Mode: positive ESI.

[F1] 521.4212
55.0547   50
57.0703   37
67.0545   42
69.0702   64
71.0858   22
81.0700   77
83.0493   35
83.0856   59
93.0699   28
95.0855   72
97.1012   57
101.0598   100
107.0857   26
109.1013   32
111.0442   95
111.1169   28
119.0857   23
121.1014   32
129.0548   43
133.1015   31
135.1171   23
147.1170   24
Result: Best ion formula, uncertain: C32H57O5+. Estimated probability 0.72. Retention time: 6.9 min.
Fragment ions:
55.0547 C4H7+
57.0703 C4H9+
67.0545 C5H7+
69.0702 C5H9+
71.0858 C5H11+
81.0700 C6H9+
83.0493 C5H7O+
83.0856 C6H11+
93.0699 C7H9+
95.0855 C7H11+
97.1012 C7H13+
101.0598 C5H9O2+
107.0857 C8H11+
109.1013 C8H13+
111.0442 C6H7O2+
111.1169 C8H15+
119.0857 C9H11+
121.1014 C9H13+
129.0548 C6H9O3+
133.1015 C10H13+
135.1171 C10H15+
147.1170 C11H15+

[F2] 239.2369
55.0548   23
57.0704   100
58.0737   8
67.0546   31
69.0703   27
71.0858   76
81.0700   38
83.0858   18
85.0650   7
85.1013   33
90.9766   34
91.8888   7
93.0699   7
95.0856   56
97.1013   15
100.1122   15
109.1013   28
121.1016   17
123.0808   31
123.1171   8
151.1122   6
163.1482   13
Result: The ion is C16H31O+. Estimated probability 1.00. Retention time: 6.9 min.
Fragment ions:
55.0548 C4H7+
57.0704 C4H9+
67.0546 C5H7+
69.0703 C5H9+
71.0858 C5H11+
81.0700 C6H9+
83.0858 C6H11+
85.0650 C5H9O+
85.1013 C6H13+
93.0699 C7H9+
95.0856 C7H11+
97.1013 C7H13+
109.1013 C8H13+
121.1016 C9H13+
123.1171 C9H15+

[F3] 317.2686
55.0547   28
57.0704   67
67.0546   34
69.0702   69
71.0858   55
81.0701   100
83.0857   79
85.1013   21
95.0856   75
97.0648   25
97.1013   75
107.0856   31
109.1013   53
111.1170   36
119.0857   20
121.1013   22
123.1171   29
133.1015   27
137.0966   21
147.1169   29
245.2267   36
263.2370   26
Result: [M+H]+ of C18H36O4. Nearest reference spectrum 9,10-Dihydroxystearic acid, CCCCCCCCC(O)C(O)CCCCCCCC(=O)O; the fit is partial, so an isomer is as likely. In shorthand, FA 18:0;O2. Chain, branch and double-bond positions are not determined. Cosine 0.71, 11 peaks. Retention time: 7.0 min.
Fragment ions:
55.0547 C4H7+
57.0704 C4H9+
67.0546 C5H7+
69.0702 C5H9+
71.0858 C5H11+
81.0701 C6H9+
83.0857 C6H11+
95.0856 C7H11+
97.1013 C7H13+
109.1013 C8H13+
263.2370 C18H31O+ (3 H2O lost)

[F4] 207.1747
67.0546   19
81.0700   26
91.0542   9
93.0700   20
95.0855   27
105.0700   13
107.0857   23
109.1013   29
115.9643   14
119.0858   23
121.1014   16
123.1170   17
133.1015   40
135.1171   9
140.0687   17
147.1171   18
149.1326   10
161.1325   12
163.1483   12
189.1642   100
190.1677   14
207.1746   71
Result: The ion is C14H23O+. Estimated probability 1.00. Retention time: 7.0 min.
Fragment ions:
67.0546 C5H7+
81.0700 C6H9+
91.0542 C7H7+
93.0700 C7H9+
95.0855 C7H11+
105.0700 C8H9+
107.0857 C8H11+
109.1013 C8H13+ (C6H10O lost)
119.0858 C9H11+ (C5H12O lost)
121.1014 C9H13+ (C5H10O lost)
123.1170 C9H15+ (C5H8O lost)
133.1015 C10H13+ (C4H10O lost)
135.1171 C10H15+ (C4H8O lost)
147.1171 C11H15+ (C3H8O lost)
149.1326 C11H17+ (C3H6O lost)
161.1325 C12H17+ (C2H6O lost)
163.1483 C12H19+ (C2H4O lost)
189.1642 C14H21+ (H2O lost)
207.1746 precursor

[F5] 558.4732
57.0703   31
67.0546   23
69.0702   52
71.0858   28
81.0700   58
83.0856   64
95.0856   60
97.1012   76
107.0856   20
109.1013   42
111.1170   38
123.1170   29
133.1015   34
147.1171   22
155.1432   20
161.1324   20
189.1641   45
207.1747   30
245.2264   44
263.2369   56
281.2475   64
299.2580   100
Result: C32H64NO6+; most likely C32H60O6 as [M+NH4]+. No structure assigned. Estimated probability 0.93. Retention time: 7.0 min.
Fragment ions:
57.0703 C4H9+
67.0546 C5H7+
69.0702 C5H9+
71.0858 C5H11+
81.0700 C6H9+
83.0856 C6H11+
95.0856 C7H11+
97.1012 C7H13+
107.0856 C8H11+
109.1013 C8H13+
111.1170 C8H15+
123.1170 C9H15+
133.1015 C10H13+
147.1171 C11H15+
155.1432 C10H19O+
161.1324 C12H17+
189.1641 C14H21+
207.1747 C14H23O+
245.2264 C18H29+
263.2369 C18H31O+
281.2475 C18H33O2+
299.2580 C18H35O3+

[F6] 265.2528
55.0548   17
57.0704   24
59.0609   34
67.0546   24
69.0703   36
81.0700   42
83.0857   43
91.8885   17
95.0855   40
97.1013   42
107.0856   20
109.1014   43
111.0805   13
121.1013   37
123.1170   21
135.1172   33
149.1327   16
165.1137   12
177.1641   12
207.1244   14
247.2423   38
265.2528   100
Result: The ion is C18H33O+. Likely class: Fatty Acyls. Estimated probability 1.00. Retention time: 7.0 min.
Fragment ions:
55.0548 C4H7+
57.0704 C4H9+
67.0546 C5H7+
69.0703 C5H9+
81.0700 C6H9+
83.0857 C6H11+
95.0855 C7H11+
97.1013 C7H13+
107.0856 C8H11+
109.1014 C8H13+
111.0805 C7H11O+
121.1013 C9H13+
123.1170 C9H15+
135.1172 C10H15+
149.1327 C11H17+
177.1641 C13H21+ (C5H12O lost)
247.2423 C18H31+ (H2O lost)
265.2528 precursor

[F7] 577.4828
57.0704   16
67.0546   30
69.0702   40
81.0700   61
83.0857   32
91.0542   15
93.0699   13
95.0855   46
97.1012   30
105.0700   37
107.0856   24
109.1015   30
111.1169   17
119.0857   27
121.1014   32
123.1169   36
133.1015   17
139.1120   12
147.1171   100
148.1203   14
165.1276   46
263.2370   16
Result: Precursor ion composition C36H65O5+; no structure assigned. Retention time: 7.0 min.
Fragment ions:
57.0704 C4H9+
67.0546 C5H7+
69.0702 C5H9+
81.0700 C6H9+
83.0857 C6H11+
91.0542 C7H7+
93.0699 C7H9+
95.0855 C7H11+
97.1012 C7H13+
105.0700 C8H9+
107.0856 C8H11+
109.1015 C8H13+
111.1169 C8H15+
119.0857 C9H11+
121.1014 C9H13+
123.1169 C9H15+
133.1015 C10H13+
139.1120 C9H15O+
147.1171 C11H15+
165.1276 C11H17O+
263.2370 C18H31O+

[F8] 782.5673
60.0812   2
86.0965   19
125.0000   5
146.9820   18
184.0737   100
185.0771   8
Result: The ion is C42H82NNaO8P+. Likely class: Glycerophospholipids. Estimated probability 0.95. Retention time: 7.0 min.
Fragment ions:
86.0965 C5H12N+
146.9820 C2H5NaO4P+

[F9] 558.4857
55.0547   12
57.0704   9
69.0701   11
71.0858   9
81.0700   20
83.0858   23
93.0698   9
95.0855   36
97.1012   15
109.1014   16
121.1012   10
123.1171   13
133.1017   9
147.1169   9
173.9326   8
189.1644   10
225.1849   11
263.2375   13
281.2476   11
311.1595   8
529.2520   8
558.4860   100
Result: [M+Na]+ of Cer 34:2;O2, C34H65NO3. Another ion of the same compound would help confirm this. Estimated probability 0.93. Retention time: 7.1 min.
Fragment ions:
55.0547 C4H7+
57.0704 C4H9+
69.0701 C5H9+
71.0858 C5H11+
81.0700 C6H9+
83.0858 C6H11+
93.0698 C7H9+
95.0855 C7H11+
97.1012 C7H13+
109.1014 C8H13+
121.1012 C9H13+
123.1171 C9H15+
133.1017 C10H13+
147.1169 C11H15+
189.1644 C14H21+
225.1849 C14H25O2+
263.2375 C18H31O+
281.2476 C18H33O2+
558.4860 precursor

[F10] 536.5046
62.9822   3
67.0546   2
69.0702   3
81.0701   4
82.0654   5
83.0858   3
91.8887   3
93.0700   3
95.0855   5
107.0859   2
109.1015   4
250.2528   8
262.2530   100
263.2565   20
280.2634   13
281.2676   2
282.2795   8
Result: C34H66NO3+; most likely C34H65NO3 as [M+H]+. No structure assigned. Estimated probability 0.96. Retention time: 7.1 min.
Fragment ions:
82.0654 C5H8N+
95.0855 C7H11+
109.1015 C8H13+
250.2528 C17H32N+
262.2530 C18H32N+
280.2634 C18H34NO+
282.2795 C18H36NO+

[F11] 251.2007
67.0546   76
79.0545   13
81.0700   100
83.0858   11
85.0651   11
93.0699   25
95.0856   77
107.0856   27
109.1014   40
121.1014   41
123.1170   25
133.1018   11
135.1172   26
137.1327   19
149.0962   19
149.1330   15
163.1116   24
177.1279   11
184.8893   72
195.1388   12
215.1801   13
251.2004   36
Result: The ion is C16H27O2+. Estimated probability 1.00. Retention time: 7.2 min.
Fragment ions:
67.0546 C5H7+
79.0545 C6H7+
81.0700 C6H9+
83.0858 C6H11+
85.0651 C5H9O+
93.0699 C7H9+
95.0856 C7H11+
107.0856 C8H11+
109.1014 C8H13+
121.1014 C9H13+
123.1170 C9H15+
133.1018 C10H13+
135.1172 C10H15+
137.1327 C10H17+
149.0962 C10H13O+
149.1330 C11H17+
163.1116 C11H15O+ (C5H12O lost)
177.1279 C12H17O+ (C4H10O lost)
195.1388 C12H19O2+ (C4H8 lost)
215.1801 C16H23+ (2 H2O lost)
251.2004 precursor

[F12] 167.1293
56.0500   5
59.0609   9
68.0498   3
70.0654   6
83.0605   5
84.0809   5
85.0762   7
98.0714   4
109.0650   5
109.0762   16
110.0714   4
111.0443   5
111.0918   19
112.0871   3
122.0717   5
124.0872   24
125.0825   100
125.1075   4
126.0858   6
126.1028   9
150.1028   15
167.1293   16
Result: The ion is C8H15N4+. Estimated probability 1.00. Retention time: 7.2 min.
Fragment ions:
56.0500 C3H6N+
59.0609 C2H7N2+
70.0654 C4H8N+ (C4H7N3 lost)
83.0605 C4H7N2+ (C4H8N2 lost)
84.0809 C5H10N+ (C3H5N3 lost)
85.0762 C4H9N2+ (C4H6N2 lost)
109.0762 C6H9N2+ (C2H6N2 lost)
111.0918 C6H11N2+ (C2H4N2 lost)
122.0717 C6H8N3+ (C2H7N lost)
124.0872 C6H10N3+ (C2H5N lost)
125.0825 C5H9N4+ (C3H6 lost)
126.1028 C6H12N3+ (C2H3N lost)
150.1028 C8H12N3+ (NH3 lost)
167.1293 precursor

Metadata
Source: Homo sapiens
Acquired on: Q Exactive
Study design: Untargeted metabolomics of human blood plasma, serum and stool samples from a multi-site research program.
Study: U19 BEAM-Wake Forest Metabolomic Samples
